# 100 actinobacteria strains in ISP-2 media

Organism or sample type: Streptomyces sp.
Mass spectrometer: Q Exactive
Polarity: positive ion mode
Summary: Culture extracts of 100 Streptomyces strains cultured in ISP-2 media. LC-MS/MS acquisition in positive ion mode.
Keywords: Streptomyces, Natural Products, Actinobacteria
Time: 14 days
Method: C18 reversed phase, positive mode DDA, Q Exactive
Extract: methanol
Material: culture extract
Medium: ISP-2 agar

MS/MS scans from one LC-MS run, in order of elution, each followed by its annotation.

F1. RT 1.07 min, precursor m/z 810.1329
	303.1374 | 999
	136.0618 | 143 C5H6N5+ protonated adenine
	428.0367 | 142
	201.0692 | 130
	614.2728 | 91
	304.1409 | 65
	159.0587 | 50 C6H11N2OS+
	615.2764 | 37
Annotation?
[M+H]+, C23H38N7O17P3S, CC(=O)SCCNC(=O)CCNC(=O)C(O)C(C)(C)COP(=O)(O)OP(=O)(O)OCC1OC(n2cnc3c(N)ncnc32)C(O)C1OP(=O)(O)O, Acetyl-CoA [level 2]

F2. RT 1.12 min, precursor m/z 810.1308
	303.1375 | 999
	428.0368 | 155
	136.0618 | 144 C5H6N5+ protonated adenine
	201.0692 | 118
	614.2725 | 83
	304.1406 | 65
	159.0587 | 58 C6H11N2OS+
	615.2750 | 33
What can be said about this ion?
C23H38N7O17P3S, seen as [M+H]+. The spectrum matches Acetyl-CoA, CC(=O)SCCNC(=O)CCNC(=O)C(O)C(C)(C)COP(=O)(O)OP(=O)(O)OCC1OC(n2cnc3c(N)ncnc32)C(O)C1OP(=O)(O)O (MSI level 2).

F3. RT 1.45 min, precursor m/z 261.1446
	201.1233 | 999 C9H17N2O3+ (C2H4O2 lost)
	243.1340 | 380 C11H19N2O4+ (H2O lost)
	102.0914 | 350 C5H12NO+
	219.1340 | 185 C9H19N2O4+ (C2H2O lost)
	144.1019 | 159 C7H14NO2+
	100.0393 | 148 C4H6NO2+
	136.0757 | 124 C8H10NO+
	165.1023 | 108 C9H13N2O+ (C2H8O4 lost)
	154.0863 | 95 C8H12NO2+
	119.1179 | 76 C5H15N2O+
	202.1269 | 72
	261.1439 | 54 precursor
	161.1284 | 54 C7H17N2O2+
	137.1074 | 41 C8H13N2+
	138.0913 | 41 C8H12NO+
	233.1285 | 38
	197.1284 | 37
Which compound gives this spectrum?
Ion C11H21N2O5+, likely [M+H]+ of C11H20N2O5; structure open.
Chance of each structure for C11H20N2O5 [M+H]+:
- CC(=O)N(O)CCCCCNC(=O)CCC(=O)O (in silico), p=20%
- not listed, p=80%

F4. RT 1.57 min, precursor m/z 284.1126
	145.0648 | 999 C10H9O+
	189.0546 | 611 C11H9O3+ (C2H9NO3 lost)
	179.0703 | 392 C10H11O3+
	161.0598 | 164 C10H9O2+
	117.0699 | 158 C9H9+
	171.0441 | 55 C11H7O2+
	146.0681 | 53
	190.0580 | 41
What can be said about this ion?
Ion C13H18NO6+, likely [M+NH4]+ of C13H14O6; structure open.

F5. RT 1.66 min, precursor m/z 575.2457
	557.2355 | 999 C25H28F3N10O2+ (H2O lost)
	575.2463 | 885 precursor
	539.2244 | 415 C25H26F3N10O+ (2 H2O lost)
	558.2396 | 162
	513.2454 | 123
	495.2352 | 89
	218.1289 | 88
	173.1074 | 63
	540.2267 | 63
	299.1502 | 55
	359.1716 | 54
	240.0976 | 36
	408.2027 | 36
	497.2158 | 34
	159.0764 | 34
Annotation?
Formula C25H29F3N10O3 ([M+H]+), rings plus double bonds: 15. No structure assigned.
